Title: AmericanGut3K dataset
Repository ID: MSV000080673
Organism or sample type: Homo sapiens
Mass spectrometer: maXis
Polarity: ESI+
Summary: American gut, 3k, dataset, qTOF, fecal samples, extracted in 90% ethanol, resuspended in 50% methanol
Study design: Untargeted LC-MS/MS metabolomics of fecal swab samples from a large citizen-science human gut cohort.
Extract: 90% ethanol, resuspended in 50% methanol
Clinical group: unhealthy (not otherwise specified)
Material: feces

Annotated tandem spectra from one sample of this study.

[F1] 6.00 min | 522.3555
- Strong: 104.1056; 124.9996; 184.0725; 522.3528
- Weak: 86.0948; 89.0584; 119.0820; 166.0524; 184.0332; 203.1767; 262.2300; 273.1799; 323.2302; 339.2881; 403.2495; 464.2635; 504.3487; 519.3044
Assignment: LPC 18:1, C26H52NO7P, [M+H]+; lysophosphatidylcholine by its class-specific fragments.
Peak assignments: 522.3528 = precursor; 339.2881 = C21H39O3+; 184.0725 = C5H15NO4P+; 124.9996 = C2H6O4P+

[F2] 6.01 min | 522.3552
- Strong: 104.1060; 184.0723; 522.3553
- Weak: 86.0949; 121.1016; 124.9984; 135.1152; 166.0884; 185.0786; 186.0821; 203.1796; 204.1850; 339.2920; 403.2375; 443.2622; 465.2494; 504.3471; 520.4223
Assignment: [M+H]+ of LPC 18:1, C26H52NO7P (rule-based lipid annotation).
Peak assignments: 522.3553 = precursor; 203.1796 = C15H23+; 184.0723 = C5H15NO4P+; 104.1060 = C5H14NO+

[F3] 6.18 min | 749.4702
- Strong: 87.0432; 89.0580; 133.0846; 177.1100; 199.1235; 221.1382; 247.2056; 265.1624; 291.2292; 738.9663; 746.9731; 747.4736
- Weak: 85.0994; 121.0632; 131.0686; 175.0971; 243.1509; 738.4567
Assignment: Not annotated.

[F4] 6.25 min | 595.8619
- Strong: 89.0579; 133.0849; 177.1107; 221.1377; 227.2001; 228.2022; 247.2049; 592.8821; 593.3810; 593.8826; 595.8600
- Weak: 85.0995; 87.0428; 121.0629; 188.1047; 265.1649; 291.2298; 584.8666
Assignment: No annotation.

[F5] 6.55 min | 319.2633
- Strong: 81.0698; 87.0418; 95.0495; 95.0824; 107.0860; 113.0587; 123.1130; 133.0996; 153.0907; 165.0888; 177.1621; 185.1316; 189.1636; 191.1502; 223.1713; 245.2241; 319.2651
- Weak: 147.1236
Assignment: Ion formula C21H35O2+; adduct and structure open. (p = 0.99).
Peak assignments: 319.2651 = precursor; 189.1636 = C14H21+; 153.0907 = C9H13O2+; 113.0587 = C6H9O2+; 107.0860 = C8H11+; 95.0495 = C6H7O+; 81.0698 = C6H9+
Ranked candidates for C21H34O2 [M+H]+: 32% 3alpha-hydroxy-5alpha-pregnan-20-one, CC(=O)C1CCC2C3CCC4CC(O)CCC4(C)C3CCC12C; 6% CCOC(=O)C=C(CCC=C(C)CCC=C(C)C)C1CCCC1; 5% CCOC(=O)C=C(CC=C(C)C)CCC=C(C)CCC=C(C)C; 57% not listed

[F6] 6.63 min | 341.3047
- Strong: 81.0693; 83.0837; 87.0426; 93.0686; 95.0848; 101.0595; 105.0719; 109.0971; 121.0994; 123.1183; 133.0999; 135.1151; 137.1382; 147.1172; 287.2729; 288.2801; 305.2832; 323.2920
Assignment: Ion C21H41O3+, likely [M+H]+ of C21H40O3; structure open. (p = 0.95).
Peak assignments: 323.2920 = C21H39O2+; 305.2832 = C21H37O+; 288.2801 = C21H36+•; 287.2729 = C21H35+; 147.1172 = C11H15+; 133.0999 = C10H13+; 101.0595 = C5H9O2+; 95.0848 = C7H11+; 93.0686 = C7H9+; 81.0693 = C6H9+
Ranked candidates for C21H40O3 [M+H]+: 27% henicosa-12,15-diene-1,2,4-triol, CCCCCC=CCC=CCCCCCCCC(O)CC(O)CO; 5% henicosa-12,15-diene-1,2,3-triol, CCCCCC=CCC=CCCCCCCCCC(O)C(O)CO; 68% not listed

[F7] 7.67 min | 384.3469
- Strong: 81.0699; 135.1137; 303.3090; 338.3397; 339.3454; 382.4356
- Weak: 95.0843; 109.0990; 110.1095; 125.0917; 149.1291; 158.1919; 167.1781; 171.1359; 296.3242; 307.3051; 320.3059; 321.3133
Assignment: Ion formula C23H46NO3+; adduct and structure open. (p = 0.98).
Peak assignments: 338.3397 = C22H44NO+; 321.3133 = C22H41O+; 167.1781 = C12H23+; 95.0843 = C7H11+; 81.0699 = C6H9+

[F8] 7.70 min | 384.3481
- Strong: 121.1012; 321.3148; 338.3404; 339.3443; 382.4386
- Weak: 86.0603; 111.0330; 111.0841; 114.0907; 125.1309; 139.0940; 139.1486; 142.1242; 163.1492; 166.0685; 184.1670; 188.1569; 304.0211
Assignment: Ion formula C23H46NO3+; adduct and structure open. (p = 0.97).
Peak assignments: 338.3404 = C22H44NO+; 321.3148 = C22H41O+; 139.1486 = C10H19+; 121.1012 = C9H13+; 114.0907 = C6H12NO+; 86.0603 = C4H8NO+

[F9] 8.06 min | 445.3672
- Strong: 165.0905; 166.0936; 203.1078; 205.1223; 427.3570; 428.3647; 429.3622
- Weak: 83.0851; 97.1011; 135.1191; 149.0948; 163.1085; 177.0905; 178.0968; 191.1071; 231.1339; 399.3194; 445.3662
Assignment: Ion formula C29H49O3+; adduct and structure open. Class: Prenol lipids. (p = 1.00).
Peak assignments: 445.3662 = precursor; 428.3647 = C29H48O2+•; 427.3570 = C29H47O2+; 205.1223 = C13H17O2+; 191.1071 = C12H15O2+; 177.0905 = C11H13O2+; 165.0905 = C10H13O2+; 149.0948 = C10H13O+; 97.1011 = C7H13+; 83.0851 = C6H11+

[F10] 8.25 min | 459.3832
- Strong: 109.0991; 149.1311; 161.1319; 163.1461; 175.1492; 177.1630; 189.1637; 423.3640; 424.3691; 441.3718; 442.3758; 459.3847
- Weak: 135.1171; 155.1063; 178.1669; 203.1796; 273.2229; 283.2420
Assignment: Ion C30H51O3+, likely [M+H]+ of C30H50O3; structure open. (p = 0.94).
Peak assignments: 459.3847 = precursor; 441.3718 = C30H49O2+; 423.3640 = C30H47O+; 283.2420 = C21H31+; 203.1796 = C15H23+; 189.1637 = C14H21+; 177.1630 = C13H21+; 161.1319 = C12H17+; 155.1063 = C9H15O2+; 135.1171 = C10H15+

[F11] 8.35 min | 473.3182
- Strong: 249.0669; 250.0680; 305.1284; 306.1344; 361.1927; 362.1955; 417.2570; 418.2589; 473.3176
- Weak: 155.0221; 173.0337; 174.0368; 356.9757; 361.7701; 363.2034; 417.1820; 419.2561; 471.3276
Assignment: Ion C29H46O3P+, likely [M+H]+ of C29H45O3P; structure open. Class: Benzene and substituted derivatives. (p = 0.93).
Peak assignments: 473.3176 = precursor; 417.2570 = C25H38O3P+; 361.1927 = C21H30O3P+; 305.1284 = C17H22O3P+; 249.0669 = C13H14O3P+
Ranked candidates for C29H45O3P [M+H]+: 25% CC(C)(C)c1ccc(OP(C)(=O)Oc2ccc(C(C)(C)C)cc2C(C)(C)C)c(C(C)(C)C)c1; 14% bis(2,4-ditert-butylphenyl) methyl phosphite, COP(Oc1ccc(C(C)(C)C)cc1C(C)(C)C)Oc1ccc(C(C)(C)C)cc1C(C)(C)C; 11% Cc1cc(C(C)(C)C)c(OP(O)Oc2ccc(C(C)(C)C)cc2C(C)(C)C)c(C(C)(C)C)c1; 50% not listed

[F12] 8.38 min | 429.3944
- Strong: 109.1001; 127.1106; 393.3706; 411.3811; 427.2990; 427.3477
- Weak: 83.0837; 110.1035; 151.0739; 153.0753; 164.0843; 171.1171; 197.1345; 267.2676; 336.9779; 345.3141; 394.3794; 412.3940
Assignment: Ion C26H53O4+, likely [M+H]+ of C26H52O4; structure open. Class: Fatty Acyls. (p = 0.94).
Peak assignments: 411.3811 = C26H51O3+; 393.3706 = C26H49O2+; 345.3141 = C24H41O+; 267.2676 = C18H35O+; 127.1106 = C8H15O+; 109.1001 = C8H13+

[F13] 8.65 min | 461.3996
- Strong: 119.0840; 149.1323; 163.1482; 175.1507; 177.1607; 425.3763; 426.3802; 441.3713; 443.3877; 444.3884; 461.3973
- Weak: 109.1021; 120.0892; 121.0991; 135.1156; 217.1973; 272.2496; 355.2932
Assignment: Ion formula C30H53O3+; adduct and structure open. (p = 1.00).
Peak assignments: 461.3973 = precursor; 443.3877 = C30H51O2+; 425.3763 = C30H49O+; 163.1482 = C12H19+; 149.1323 = C11H17+; 135.1156 = C10H15+

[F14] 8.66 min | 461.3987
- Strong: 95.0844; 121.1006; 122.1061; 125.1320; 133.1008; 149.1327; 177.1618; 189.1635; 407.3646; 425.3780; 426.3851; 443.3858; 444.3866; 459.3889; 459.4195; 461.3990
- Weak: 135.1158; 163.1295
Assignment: Ion formula C30H53O3+; adduct and structure open. (p = 0.99).
Peak assignments: 461.3990 = precursor; 443.3858 = C30H51O2+; 426.3851 = C30H50O+•; 425.3780 = C30H49O+; 407.3646 = C30H47+; 189.1635 = C14H21+; 149.1327 = C11H17+; 135.1158 = C10H15+; 133.1008 = C10H13+; 125.1320 = C9H17+; 121.1006 = C9H13+; 95.0844 = C7H11+

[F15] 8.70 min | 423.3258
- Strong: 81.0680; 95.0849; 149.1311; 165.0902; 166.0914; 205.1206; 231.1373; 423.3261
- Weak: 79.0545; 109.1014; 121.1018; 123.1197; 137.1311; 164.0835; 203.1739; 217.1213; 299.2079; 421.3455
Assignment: Ion formula C29H43O2+; adduct and structure open. Class: Prenol lipids. (p = 0.97).
Peak assignments: 423.3261 = precursor; 231.1373 = C15H19O2+; 217.1213 = C14H17O2+; 205.1206 = C13H17O2+; 165.0902 = C10H13O2+; 121.1018 = C9H13+; 109.1014 = C8H13+; 95.0849 = C7H11+; 79.0545 = C6H7+
Ranked candidates: 22% Vatiquinone, CC(C)=CCCC(C)=CCCC(C)=CCCC(C)(O)CCC1=C(C)C(=O)C(C)=C(C)C1=O as [M+H-H2O]+; 14% CC(C)=CCCC(C)=CC=CC(C)=CCCC1(C)CCc2c(C)c(O)c(C)c(C)c2O1 as [M+H]+; 64% not listed

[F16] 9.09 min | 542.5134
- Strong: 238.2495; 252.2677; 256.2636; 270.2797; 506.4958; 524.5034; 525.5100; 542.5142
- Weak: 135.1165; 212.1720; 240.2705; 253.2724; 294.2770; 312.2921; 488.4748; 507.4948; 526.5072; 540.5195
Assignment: Ion C33H68NO4+, likely [M+H]+ of C33H67NO4; structure open. Class: Sphingolipids. (p = 0.94).
Peak assignments: 542.5142 = precursor; 524.5034 = C33H66NO3+; 294.2770 = C19H36NO+; 270.2797 = C17H36NO+; 256.2636 = C16H34NO+; 252.2677 = C17H34N+; 135.1165 = C10H15+

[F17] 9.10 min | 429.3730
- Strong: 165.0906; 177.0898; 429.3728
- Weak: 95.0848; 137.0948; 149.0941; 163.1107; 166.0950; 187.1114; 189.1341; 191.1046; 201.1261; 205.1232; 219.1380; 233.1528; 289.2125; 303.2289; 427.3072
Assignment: Ion formula C29H49O2+; adduct and structure open. Class: Prenol lipids. (p = 0.99).
Peak assignments: 429.3728 = precursor; 233.1528 = C15H21O2+; 219.1380 = C14H19O2+; 201.1261 = C14H17O+; 187.1114 = C13H15O+; 177.0898 = C11H13O2+; 165.0906 = C10H13O2+; 163.1107 = C11H15O+; 137.0948 = C9H13O+; 95.0848 = C7H11+
Ranked candidates: 12% Cc1c(C)c2c(c(C)c1O)C=CC(C)(CCCC(C)CCCC(C)CCCC(C)C)O2 as [M+H]+; 9% Tocopherylquinone, CC1=C(C)C(=O)C(CCC(C)(O)CCCC(C)CCCC(C)CCCC(C)C)=C(C)C1=O as [M+H-H2O]+; 4% Cc1c(C)c2c(c(C)c1O)CCC(C)(CCCC(C)CCCC(C)CCCC(C)(C)O)O2 as [M+H-H2O]+; 3% 13-hydroxy-alpha-tocopherol, Cc1c(C)c2c(c(C)c1O)CCC(C)(CCCC(C)CCCC(C)CCCC(C)CO)O2 as [M+H-H2O]+; 72% not listed

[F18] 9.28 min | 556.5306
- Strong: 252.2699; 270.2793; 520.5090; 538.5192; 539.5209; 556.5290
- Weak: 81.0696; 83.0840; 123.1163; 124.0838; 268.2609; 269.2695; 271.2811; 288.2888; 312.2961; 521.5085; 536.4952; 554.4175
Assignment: Ion C34H70NO4+, likely [M+H]+ of C34H69NO4; structure open. Class: Sphingolipids. (p = 0.96).
Peak assignments: 556.5290 = precursor; 538.5192 = C34H68NO3+; 520.5090 = C34H66NO2+; 288.2888 = C17H38NO2+; 270.2793 = C17H36NO+; 123.1163 = C9H15+; 81.0696 = C6H9+

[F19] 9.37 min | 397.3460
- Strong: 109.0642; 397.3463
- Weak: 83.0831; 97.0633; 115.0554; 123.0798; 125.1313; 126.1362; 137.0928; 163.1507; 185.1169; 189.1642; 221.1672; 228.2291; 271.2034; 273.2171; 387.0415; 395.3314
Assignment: Ion formula C28H45O+; adduct and structure open. Class: Steroids and steroid derivatives. (p = 0.92).
Peak assignments: 397.3463 = precursor; 271.2034 = C19H27O+; 189.1642 = C14H21+; 125.1313 = C9H17+; 123.0798 = C8H11O+; 109.0642 = C7H9O+
Ranked candidates: 14% C=CC(C)CCCC(C)C1CCC2C3CCC4=CC(=O)CCC4(C)C3CCC12C as [M+H]+; 11% CC(C)C(C)C=CC(C)C1CCC2C3CCC4=CC(=O)CCC4(C)C3CCC12C as [M+H]+; 9% CC(C)=C(C)CCC(C)C1CCC2C3CCC4=CC(=O)CCC4(C)C3CCC12C as [M+H]+; 9% C=C(C)C(C)CCC(C)C1CCC2C3CCC4=CC(=O)CCC4(C)C3CCC12C as [M+H]+; 5% 22-hydroxycampest-4-en-3-one, CC(C)C(C)CC(O)C(C)C1CCC2C3CCC4=CC(=O)CCC4(C)C3CCC12C as [M+H-H2O]+; 52% not listed

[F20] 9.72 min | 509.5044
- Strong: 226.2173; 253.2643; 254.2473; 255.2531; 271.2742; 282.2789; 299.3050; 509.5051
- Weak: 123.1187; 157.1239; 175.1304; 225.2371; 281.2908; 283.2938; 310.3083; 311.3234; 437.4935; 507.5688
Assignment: Ion C32H65N2O2+, likely [M+H]+ of C32H64N2O2; structure open. Class: Fatty Acyls. (p = 0.90).
Peak assignments: 509.5051 = precursor; 310.3083 = C20H40NO+; 299.3050 = C18H39N2O+; 282.2789 = C18H36NO+; 271.2742 = C16H35N2O+; 254.2473 = C16H32NO+; 253.2643 = C16H33N2+; 226.2173 = C14H28NO+
Ranked candidates for C32H64N2O2 [M+H]+: 50% N-[2-(tetradecanoylamino)ethyl]hexadecanamide, CCCCCCCCCCCCCCCC(=O)NCCNC(=O)CCCCCCCCCCCCC; 50% not listed
